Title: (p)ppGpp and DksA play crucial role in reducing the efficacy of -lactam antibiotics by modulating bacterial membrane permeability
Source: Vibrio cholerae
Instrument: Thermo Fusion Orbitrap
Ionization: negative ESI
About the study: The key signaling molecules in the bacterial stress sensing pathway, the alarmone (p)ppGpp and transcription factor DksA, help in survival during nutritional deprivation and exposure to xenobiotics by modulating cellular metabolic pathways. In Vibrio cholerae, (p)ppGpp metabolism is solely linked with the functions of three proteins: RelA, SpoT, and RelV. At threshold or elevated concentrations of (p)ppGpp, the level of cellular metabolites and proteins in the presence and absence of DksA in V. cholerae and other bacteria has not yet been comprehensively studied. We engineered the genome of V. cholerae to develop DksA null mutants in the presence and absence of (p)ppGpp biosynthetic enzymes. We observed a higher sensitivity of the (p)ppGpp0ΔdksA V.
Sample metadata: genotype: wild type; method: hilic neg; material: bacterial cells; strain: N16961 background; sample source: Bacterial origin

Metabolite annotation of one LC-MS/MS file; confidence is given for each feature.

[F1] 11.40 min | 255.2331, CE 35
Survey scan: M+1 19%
59.014, 100% = C2H3O2- loss of C14H28
91.879, 2%
111.091, 3%
156.990, 3%
173.990, 3%
222.928, 2%
255.233, 70% = C16H31O2- precursor
Result: C16H31O2-; most likely C16H32O2 as [M-H]-. No structure assigned. Confidence 0.91.
Candidates for C16H32O2 [M-H]-, with the chance of each: 0.23 Tetradecyl acetate, CCCCCCCCCCCCCCOC(C)=O | 0.04 tetradecan-2-yl acetate, CCCCCCCCCCCCC(C)OC(C)=O | 0.03 tetradecan-7-yl acetate, CCCCCCCC(CCCCCC)OC(C)=O | 0.70 none of these

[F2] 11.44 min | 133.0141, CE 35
59.014, 100% = C2H3O2- loss of C2H2O3
71.013, 41% = C3H3O2- loss of CH2O3
76.041, 18%
90.894, 14%
114.024, 16%
115.003, 25% = C4H3O4- loss of H2O
Result: Ion formula C4H5O5-; adduct and structure open. Confidence 1.00.

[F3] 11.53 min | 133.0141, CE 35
59.014, 100% = C2H3O2- loss of C2H2O3
71.013, 32% = C3H3O2- loss of CH2O3
115.003, 33% = C4H3O4- loss of H2O
124.911, 18%
131.161, 15%
Result: Ion formula C4H5O5-; adduct and structure open. Confidence 1.00.

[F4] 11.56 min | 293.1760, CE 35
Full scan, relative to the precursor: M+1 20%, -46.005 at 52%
93.900, 17%
96.969, 41%
148.143, 17%
211.203, 18%
220.146, 50% = C14H20O2-•
221.155, 100% = C14H21O2- loss of C3H4O2
222.055, 20%
236.105, 61% = C13H16O4-•
Result: Ion formula C17H25O4-; adduct and structure open. Confidence 1.00.

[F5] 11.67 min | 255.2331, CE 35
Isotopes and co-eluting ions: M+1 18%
59.014, 100% = C2H3O2- loss of C14H28
66.998, 2%
88.974, 2%
126.880, 2%
156.990, 5%
187.999, 2%
199.245, 2%
218.007, 2%
255.233, 67% = C16H31O2- precursor
Result: C16H31O2-; most likely C16H32O2 as [M-H]-. No structure assigned. Confidence 0.95.
Candidates for C16H32O2 [M-H]-, with the chance of each: 0.13 Tetradecyl acetate, CCCCCCCCCCCCCCOC(C)=O | 0.87 none of these

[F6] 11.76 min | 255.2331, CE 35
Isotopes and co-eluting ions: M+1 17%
59.013, 100% = C2H3O2- loss of C14H28
156.990, 3%
186.146, 3%
187.877, 2%
216.107, 3%
221.092, 3%
255.233, 68% = C16H31O2- precursor
Result: C16H31O2-; most likely C16H32O2 as [M-H]-. No structure assigned. Confidence 0.92.
Candidates for C16H32O2 [M-H]-, with the chance of each: 0.14 Tetradecyl acetate, CCCCCCCCCCCCCCOC(C)=O | 0.03 tetradecan-2-yl acetate, CCCCCCCCCCCCC(C)OC(C)=O | 0.83 none of these

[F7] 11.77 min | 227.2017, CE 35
54.897, 4%
59.013, 100% = C2H3O2- loss of C12H24
68.995, 5%
82.889, 4%
148.972, 6%
166.983, 18%
178.939, 4%
227.201, 25% = C14H27O2- precursor
Result: C14H27O2-; most likely C14H28O2 as [M-H]-. No structure assigned. Class: Fatty Acyls. Confidence 0.94.
Candidates for C14H28O2 [M-H]-, with the chance of each: 0.11 Dodecyl acetate, CCCCCCCCCCCCOC(C)=O | 0.10 Myristic acid, CCCCCCCCCCCCCC(=O)O | 0.79 none of these

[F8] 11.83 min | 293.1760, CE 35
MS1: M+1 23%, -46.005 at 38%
61.001, 14%
64.097, 17%
71.922, 16%
96.969, 32%
220.146, 49% = C14H20O2-•
221.154, 100% = C14H21O2- loss of C3H4O2
236.105, 49% = C13H16O4-•
284.964, 18%
Result: Ion formula C17H25O4-; adduct and structure open. Confidence 1.00.

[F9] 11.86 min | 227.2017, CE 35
59.014, 100% = C2H3O2- loss of C12H24
72.942, 5%
148.973, 10%
166.983, 25%
169.010, 5%
202.062, 5%
227.201, 39% = C14H27O2- precursor
Result: C14H27O2-; most likely C14H28O2 as [M-H]-. No structure assigned. Confidence 0.94.
Candidates for C14H28O2 [M-H]-, with the chance of each: 0.11 Dodecyl acetate, CCCCCCCCCCCCOC(C)=O | 0.10 Myristic acid, CCCCCCCCCCCCCC(=O)O | 0.79 none of these

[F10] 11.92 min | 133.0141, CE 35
59.014, 100% = C2H3O2- loss of C2H2O3
71.013, 26% = C3H3O2- loss of CH2O3
112.034, 17%
115.003, 26% = C4H3O4- loss of H2O
128.873, 18%
Result: Ion formula C4H5O5-; adduct and structure open. Confidence 1.00.

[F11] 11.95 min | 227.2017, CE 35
59.014, 100% = C2H3O2- loss of C12H24
80.037, 5%
104.883, 5%
109.125, 4%
110.112, 5%
123.114, 6%
148.973, 10%
166.984, 24%
227.201, 29% = C14H27O2- precursor
Result: C14H27O2-; most likely C14H28O2 as [M-H]-. No structure assigned. Confidence 0.93.
Candidates for C14H28O2 [M-H]-, with the chance of each: 0.11 Dodecyl acetate, CCCCCCCCCCCCOC(C)=O | 0.10 Myristic acid, CCCCCCCCCCCCCC(=O)O | 0.79 none of these

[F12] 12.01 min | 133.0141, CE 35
56.067, 11%
59.013, 100% = C2H3O2- loss of C2H2O3
71.013, 18% = C3H3O2- loss of CH2O3
88.034, 13%
115.003, 21% = C4H3O4- loss of H2O
Result: Ion formula C4H5O5-; adduct and structure open. Confidence 0.99.

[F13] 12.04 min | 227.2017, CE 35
59.014, 100% = C2H3O2- loss of C12H24
90.019, 6%
101.084, 4%
125.070, 4%
148.973, 10%
166.983, 29%
227.201, 28% = C14H27O2- precursor
Result: C14H27O2-; most likely C14H28O2 as [M-H]-. No structure assigned. Class: Fatty Acyls. Confidence 0.94.
Candidates for C14H28O2 [M-H]-, with the chance of each: 0.11 Dodecyl acetate, CCCCCCCCCCCCOC(C)=O | 0.10 Myristic acid, CCCCCCCCCCCCCC(=O)O | 0.79 none of these

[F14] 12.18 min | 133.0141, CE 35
59.014, 100% = C2H3O2- loss of C2H2O3
71.013, 24% = C3H3O2- loss of CH2O3
115.003, 29% = C4H3O4- loss of H2O
129.966, 12%
Result: Ion formula C4H5O5-; adduct and structure open. Confidence 1.00.

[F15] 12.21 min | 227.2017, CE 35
59.014, 100% = C2H3O2- loss of C12H24
68.995, 5%
71.896, 4%
138.108, 5%
148.972, 12%
166.983, 21%
227.201, 27% = C14H27O2- precursor
Result: C14H27O2-; most likely C14H28O2 as [M-H]-. No structure assigned. Class: Fatty Acyls. Confidence 0.94.
Candidates for C14H28O2 [M-H]-, with the chance of each: 0.11 Dodecyl acetate, CCCCCCCCCCCCOC(C)=O | 0.10 Myristic acid, CCCCCCCCCCCCCC(=O)O | 0.79 none of these

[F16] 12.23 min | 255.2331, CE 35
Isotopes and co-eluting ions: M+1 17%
55.980, 3%
59.014, 100% = C2H3O2- loss of C14H28
60.017, 4%
156.990, 7%
169.793, 3%
255.233, 74% = C16H31O2- precursor
Result: C16H31O2-; most likely C16H32O2 as [M-H]-. No structure assigned. Confidence 0.94.
Candidates for C16H32O2 [M-H]-, with the chance of each: 0.30 Palmitic acid, CCCCCCCCCCCCCCCC(=O)O | 0.07 Tetradecyl acetate, CCCCCCCCCCCCCCOC(C)=O | 0.63 none of these

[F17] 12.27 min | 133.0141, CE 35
59.013, 100% = C2H3O2- loss of C2H2O3
72.988, 13%
82.055, 14%
115.003, 17% = C4H3O4- loss of H2O
Result: Ion formula C4H5O5-; adduct and structure open. Confidence 0.99.

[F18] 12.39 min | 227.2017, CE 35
59.014, 100% = C2H3O2- loss of C12H24
105.004, 4%
113.073, 5%
148.973, 9%
166.983, 18%
197.246, 4%
227.201, 28% = C14H27O2- precursor
Result: C14H27O2-; most likely C14H28O2 as [M-H]-. No structure assigned. Confidence 0.94.
Candidates for C14H28O2 [M-H]-, with the chance of each: 0.11 Dodecyl acetate, CCCCCCCCCCCCOC(C)=O | 0.10 Myristic acid, CCCCCCCCCCCCCC(=O)O | 0.79 none of these

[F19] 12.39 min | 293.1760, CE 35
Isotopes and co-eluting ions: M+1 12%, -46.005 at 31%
88.977, 17%
96.969, 30%
177.092, 16% = C11H13O2- loss of C6H12O2
192.116, 21% = C12H16O2-•
204.256, 16%
220.146, 38% = C14H20O2-•
221.154, 100% = C14H21O2- loss of C3H4O2
236.105, 59% = C13H16O4-•
Result: Ion formula C17H25O4-; adduct and structure open. Confidence 1.00.

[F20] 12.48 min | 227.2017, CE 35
57.946, 4%
59.013, 100% = C2H3O2- loss of C12H24
148.973, 8%
166.983, 23%
166.990, 4%
199.864, 4%
216.944, 5%
227.201, 25% = C14H27O2- precursor
Result: C14H27O2-; most likely C14H28O2 as [M-H]-. No structure assigned. Confidence 0.94.
Candidates for C14H28O2 [M-H]-, with the chance of each: 0.11 Dodecyl acetate, CCCCCCCCCCCCOC(C)=O | 0.10 Myristic acid, CCCCCCCCCCCCCC(=O)O | 0.79 none of these
